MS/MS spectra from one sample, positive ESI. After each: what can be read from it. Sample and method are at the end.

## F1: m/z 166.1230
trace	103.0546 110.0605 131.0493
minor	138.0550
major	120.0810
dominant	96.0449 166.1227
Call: Main product ions: 120.0810 C8H10N+, 96.0449 C5H6NO+. Composition C10H16NO+; not identified further. RT = 156 s

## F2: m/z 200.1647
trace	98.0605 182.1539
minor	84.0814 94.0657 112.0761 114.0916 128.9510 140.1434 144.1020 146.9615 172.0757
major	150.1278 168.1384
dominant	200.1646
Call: Composition C11H22NO2+; not identified further. RT = 158 s

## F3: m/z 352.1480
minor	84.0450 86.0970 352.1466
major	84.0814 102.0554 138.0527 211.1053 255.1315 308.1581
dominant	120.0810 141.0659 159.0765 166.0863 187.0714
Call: Likely formula C16H21N3O6 ([M+H]+, ion C16H22N3O6+). RT = 158 s.
Structure candidates for C16H21N3O6 [M+H]+, most likely first: Gly-Glu-Phe, NCC(=O)NC(CCC(=O)O)C(=O)NC(Cc1ccccc1)C(=O)O, p=0.10; Glu-Gly-Phe, NC(CCC(=O)O)C(=O)NCC(=O)NC(Cc1ccccc1)C(=O)O, p=0.07; other, p=0.83

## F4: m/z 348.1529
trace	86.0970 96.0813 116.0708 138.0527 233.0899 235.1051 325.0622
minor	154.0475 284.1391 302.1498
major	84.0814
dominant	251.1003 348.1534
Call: Likely formula C15H23N3O5 ([M+Na]+, ion C15H23N3NaO5+). RT = 160 s.
Structure candidates for C15H23N3O5 [M+Na]+, most likely first: O=C(O)C1CCCN1C(=O)C1CCCN1C(=O)C1CC(O)CN1, p=0.20; CC(=O)NC(C)C(=O)N1CCCC1C(=O)N1CCCC1C(=O)O (in silico), p=0.09; other, p=0.71

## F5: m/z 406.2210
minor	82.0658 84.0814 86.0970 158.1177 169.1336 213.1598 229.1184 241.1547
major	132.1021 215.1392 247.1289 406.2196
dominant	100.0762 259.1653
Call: Fragments: 259.1653 C12H23N2O4+, 247.1289 C10H19N2O5+, 215.1392 C10H19N2O3+, 158.1177 C8H16NO2+, 132.1021 C6H14NO2+, 100.0762 C5H10NO+. Likely formula C17H31N3O8 ([M+H]+, ion C17H32N3O8+). RT = 161 s

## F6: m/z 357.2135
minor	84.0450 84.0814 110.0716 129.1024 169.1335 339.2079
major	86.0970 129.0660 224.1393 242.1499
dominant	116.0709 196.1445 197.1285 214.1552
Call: Likely formula C16H28N4O5 ([M+H]+, ion C16H29N4O5+). RT = 162 s.
Structure candidates for C16H28N4O5 [M+H]+, most likely first: Gln-Leu-Pro, CC(C)CC(NC(=O)C(N)CCC(N)=O)C(=O)N1CCCC1C(=O)O, p=0.46; Gln-Ile-Pro, CCC(C)C(NC(=O)C(N)CCC(N)=O)C(=O)N1CCCC1C(=O)O, p=0.12; other, p=0.42

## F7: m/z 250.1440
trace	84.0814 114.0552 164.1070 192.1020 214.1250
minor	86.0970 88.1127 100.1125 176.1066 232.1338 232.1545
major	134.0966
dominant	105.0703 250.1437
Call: Fragments: 134.0966 C9H12N+, 105.0703 C8H9+. Tentative composition C14H20NO3+. RT = 163 s

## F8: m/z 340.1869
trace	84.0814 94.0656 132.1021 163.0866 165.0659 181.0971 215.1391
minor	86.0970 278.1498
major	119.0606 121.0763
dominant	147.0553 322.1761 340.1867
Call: Fragments: 322.1761 C16H24N3O4+, 147.0553 C8H7N2O+. Likely formula C16H25N3O5 ([M+H]+, ion C16H26N3O5+). Class: Carboxylic acids and derivatives. RT = 163 s

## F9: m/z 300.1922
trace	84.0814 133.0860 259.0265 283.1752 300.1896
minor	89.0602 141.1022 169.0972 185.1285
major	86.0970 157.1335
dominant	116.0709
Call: Peaks explained: 185.1285 C9H17N2O2+, 169.0972 C8H13N2O2+, 157.1335 C8H17N2O+, 141.1022 C7H13N2O+, 116.0709 C5H10NO2+, 86.0970 C5H12N+. Likely formula C14H25N3O4 ([M+H]+, ion C14H26N3O4+). RT = 163 s.
Structure candidates for C14H25N3O4 [M+H]+, most likely first: Ala-Ile-Pro, CCC(C)C(NC(=O)C(C)N)C(=O)N1CCCC1C(=O)O, p=0.11; Ala-Leu-Pro, CC(C)CC(NC(=O)C(C)N)C(=O)N1CCCC1C(=O)O, p=0.09; other, p=0.80

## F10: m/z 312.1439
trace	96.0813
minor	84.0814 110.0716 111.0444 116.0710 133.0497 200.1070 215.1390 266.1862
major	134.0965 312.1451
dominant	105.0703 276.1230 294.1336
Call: Fragments: 294.1336 C15H20NO5+, 276.1230 C15H18NO4+, 200.1070 C13H14NO+, 134.0965 C9H12N+, 133.0497 C5H9O4+, 105.0703 C8H9+. Likely formula C15H21NO6 ([M+H]+, ion C15H22NO6+). RT = 164 s

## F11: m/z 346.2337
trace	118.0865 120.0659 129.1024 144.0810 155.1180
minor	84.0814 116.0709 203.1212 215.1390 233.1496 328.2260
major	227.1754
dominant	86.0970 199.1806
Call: Likely formula C16H31N3O5 ([M+H]+, ion C16H32N3O5+). RT = 164 s

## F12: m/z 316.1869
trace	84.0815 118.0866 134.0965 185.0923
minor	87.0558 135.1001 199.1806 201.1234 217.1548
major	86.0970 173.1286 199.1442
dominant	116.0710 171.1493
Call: Likely formula C14H25N3O5 ([M+H]+, ion C14H26N3O5+). RT = 165 s

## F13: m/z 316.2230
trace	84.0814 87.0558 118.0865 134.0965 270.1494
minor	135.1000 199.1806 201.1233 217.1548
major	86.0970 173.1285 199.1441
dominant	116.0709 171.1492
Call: Likely formula C15H29N3O4 ([M+H]+, ion C15H30N3O4+). RT = 166 s.
Structure candidates for C15H29N3O4 [M+H]+, most likely first: CC(C)C(N)C(=O)NC(C(=O)NC(C(=O)O)C(C)C)C(C)C, p=0.46; other, p=0.54

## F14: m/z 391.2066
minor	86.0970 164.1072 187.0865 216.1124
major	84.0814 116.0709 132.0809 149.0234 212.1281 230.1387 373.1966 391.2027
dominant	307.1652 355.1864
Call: Fragments: 355.1864 C17H27N2O6+, 307.1652 C16H23N2O4+, 230.1387 C11H20NO4+. Likely formula C17H30N2O8 ([M+H]+, ion C17H31N2O8+). RT = 166 s.
Structure candidates for C17H30N2O8 [M+H]+, most likely first: CC(C)CC(NCC(=O)C(O)C(O)C(O)CO)C(=O)N1CCCC1C(=O)O (in silico), p=0.15; other, p=0.85

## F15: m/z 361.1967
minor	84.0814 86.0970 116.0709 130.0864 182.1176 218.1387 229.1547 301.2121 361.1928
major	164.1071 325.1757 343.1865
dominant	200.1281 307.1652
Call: Likely formula C16H28N2O7 ([M+H]+, ion C16H29N2O7+). RT = 167 s

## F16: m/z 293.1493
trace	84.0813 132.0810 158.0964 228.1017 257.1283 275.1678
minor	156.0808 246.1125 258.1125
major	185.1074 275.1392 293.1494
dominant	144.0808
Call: Likely formula C15H20N2O4 ([M+H]+, ion C15H21N2O4+). RT = 167 s.
Structure candidates for C15H20N2O4 [M+H]+, most likely first: 2-[2-(1H-indol-3-yl)ethylamino]oxane-3,4,5-triol, OC1COC(NCCc2c[nH]c3ccccc23)C(O)C1O, p=0.08; OCC(O)C(O)C(O)C1NCCc2c1[nH]c1ccccc21 (in silico), p=0.08; other, p=0.84

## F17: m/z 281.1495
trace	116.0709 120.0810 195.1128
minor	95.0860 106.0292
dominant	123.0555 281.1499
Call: Tentative composition C14H21N2O4+. RT = 170 s

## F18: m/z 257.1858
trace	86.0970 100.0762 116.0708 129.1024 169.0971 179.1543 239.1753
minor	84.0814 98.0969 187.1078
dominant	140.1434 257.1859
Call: Likely formula C13H24N2O3 ([M+H]+, ion C13H25N2O3+). RT = 170 s

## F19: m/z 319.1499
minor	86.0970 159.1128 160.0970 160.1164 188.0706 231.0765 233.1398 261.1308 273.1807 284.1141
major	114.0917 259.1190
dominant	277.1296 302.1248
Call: Unknown. RT = 171 s

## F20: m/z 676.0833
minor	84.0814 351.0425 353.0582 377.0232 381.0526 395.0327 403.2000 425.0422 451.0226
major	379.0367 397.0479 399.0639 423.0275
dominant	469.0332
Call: No annotation. RT = 172 s

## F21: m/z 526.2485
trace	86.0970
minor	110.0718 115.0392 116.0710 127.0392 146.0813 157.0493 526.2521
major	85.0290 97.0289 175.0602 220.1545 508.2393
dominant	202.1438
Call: Peaks explained: 508.2393 C22H38NO12+, 220.1545 C10H22NO4+, 202.1438 C10H20NO3+, 85.0290 C4H5O2+. C22H40NO13+ fits the precursor and fragments; [M+H]+ of C22H39NO13. Structure not assigned. RT = 172 s

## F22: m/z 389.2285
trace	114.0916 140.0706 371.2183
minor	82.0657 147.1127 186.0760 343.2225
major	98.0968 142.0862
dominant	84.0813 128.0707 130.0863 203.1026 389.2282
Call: Fragments: 203.1026 C8H15N2O4+, 142.0862 C7H12NO2+, 130.0863 C6H12NO2+, 128.0707 C6H10NO2+, 98.0968 C6H12N+, 84.0813 C5H10N+. Likely formula C18H32N2O7 ([M+H]+, ion C18H33N2O7+). RT = 172 s

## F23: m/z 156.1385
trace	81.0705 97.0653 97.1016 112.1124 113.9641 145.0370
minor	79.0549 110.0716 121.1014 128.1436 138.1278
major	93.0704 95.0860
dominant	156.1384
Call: Composition C9H18NO+; not identified further. RT = 173 s

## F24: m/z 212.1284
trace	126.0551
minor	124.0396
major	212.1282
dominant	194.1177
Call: Likely formula C11H17NO3 ([M+H]+, ion C11H18NO3+). RT = 176 s.
Structure candidates for C11H17NO3 [M+H]+, most likely first: isoproterenol, CC(C)NCC(O)c1ccc(O)c(O)c1, p=0.16; other, p=0.84

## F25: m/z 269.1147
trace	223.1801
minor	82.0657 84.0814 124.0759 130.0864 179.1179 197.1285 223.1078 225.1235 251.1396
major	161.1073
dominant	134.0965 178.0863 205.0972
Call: Likely formula C12H16N2O5 ([M+H]+, ion C12H17N2O5+). RT = 178 s.
Structure candidates for C12H16N2O5 [M+H]+, most likely first: NC(CCCCn1c(C=O)ccc1C(=O)O)C(=O)O (in silico), p=0.18; other, p=0.82

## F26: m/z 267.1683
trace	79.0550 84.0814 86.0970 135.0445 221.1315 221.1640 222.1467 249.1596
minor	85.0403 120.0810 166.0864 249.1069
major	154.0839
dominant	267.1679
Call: Peaks explained: 166.0864 C9H12NO2+, 154.0839 C6H13NNaO2+, 85.0403 C3H5N2O+. Likely formula C12H24N2O3 ([M+Na]+, ion C12H24N2NaO3+). RT = 179 s.
Structure candidates for C12H24N2O3 [M+Na]+, most likely first: Leucylleucine, CC(C)CC(N)C(=O)NC(CC(C)C)C(=O)O, p=0.09; H-Ile-Leu-OH, CCC(C)C(N)C(=O)NC(CC(C)C)C(=O)O, p=0.06; other, p=0.85

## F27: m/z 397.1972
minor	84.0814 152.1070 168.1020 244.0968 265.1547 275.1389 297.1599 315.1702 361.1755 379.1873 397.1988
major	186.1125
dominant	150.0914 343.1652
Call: Peaks explained: 343.1652 C19H23N2O4+, 186.1125 C9H16NO3+, 150.0914 C9H12NO+. Likely formula C19H28N2O7 ([M+H]+, ion C19H29N2O7+). RT = 180 s

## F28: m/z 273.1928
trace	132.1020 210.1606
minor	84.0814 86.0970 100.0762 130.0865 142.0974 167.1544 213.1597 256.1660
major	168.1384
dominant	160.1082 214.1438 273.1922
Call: Peaks explained: 214.1438 C11H20NO3+, 213.1597 C11H21N2O2+, 168.1384 C10H18NO+, 160.1082 C6H14N3O2+, 100.0762 C5H10NO+, 86.0970 C5H12N+. Likely formula C12H24N4O3 ([M+H]+, ion C12H25N4O3+). RT = 183 s.
Structure candidates for C12H24N4O3 [M+H]+, most likely first: CCC(C)C(NC(=O)CCCCNC(=N)N)C(=O)O (in silico), p=0.18; CC(C)CC(NC(=O)CCCCNC(=N)N)C(=O)O (in silico), p=0.04; other, p=0.78

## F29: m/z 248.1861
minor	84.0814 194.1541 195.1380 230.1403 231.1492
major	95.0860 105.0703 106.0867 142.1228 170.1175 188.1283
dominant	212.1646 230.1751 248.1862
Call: Peaks explained: 230.1751 C12H24NO3+, 212.1646 C12H22NO2+, 106.0867 C4H12NO2+. Likely formula C12H25NO4 ([M+H]+, ion C12H26NO4+). RT = 186 s

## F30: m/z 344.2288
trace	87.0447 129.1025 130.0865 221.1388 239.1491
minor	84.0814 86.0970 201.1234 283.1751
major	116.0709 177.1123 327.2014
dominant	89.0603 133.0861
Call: Assigned ions: 327.2014 C14H31O8+, 177.1123 C8H17O4+, 133.0861 C6H13O3+, 89.0603 C4H9O2+. Composition C14H34NO8+; not identified further. RT = 187 s

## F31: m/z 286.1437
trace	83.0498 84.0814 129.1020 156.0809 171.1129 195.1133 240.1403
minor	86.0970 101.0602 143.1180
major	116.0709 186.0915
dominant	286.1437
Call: Fragment formulas: 186.0915 C12H12NO+, 116.0709 C5H10NO2+, 101.0602 C5H9O2+. Composition C17H20NO3+; not identified further. RT = 188 s

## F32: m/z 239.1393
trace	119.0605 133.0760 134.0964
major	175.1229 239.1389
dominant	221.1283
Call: Likely formula C12H18N2O3 ([M+H]+, ion C12H19N2O3+). RT = 192 s

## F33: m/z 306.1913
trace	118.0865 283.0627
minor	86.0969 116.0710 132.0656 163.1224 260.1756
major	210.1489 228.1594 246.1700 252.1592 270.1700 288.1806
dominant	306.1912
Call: Likely formula C14H27NO6 ([M+H]+, ion C14H28NO6+). RT = 193 s

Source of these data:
Instrument: Q Exactive
Preparation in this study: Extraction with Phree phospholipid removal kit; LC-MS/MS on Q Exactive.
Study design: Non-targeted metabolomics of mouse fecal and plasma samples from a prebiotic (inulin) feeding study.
Sample metadata: run type: pooled QC
Dataset: Plasma and Fecal Samples
Tags: metabolomics, plasma
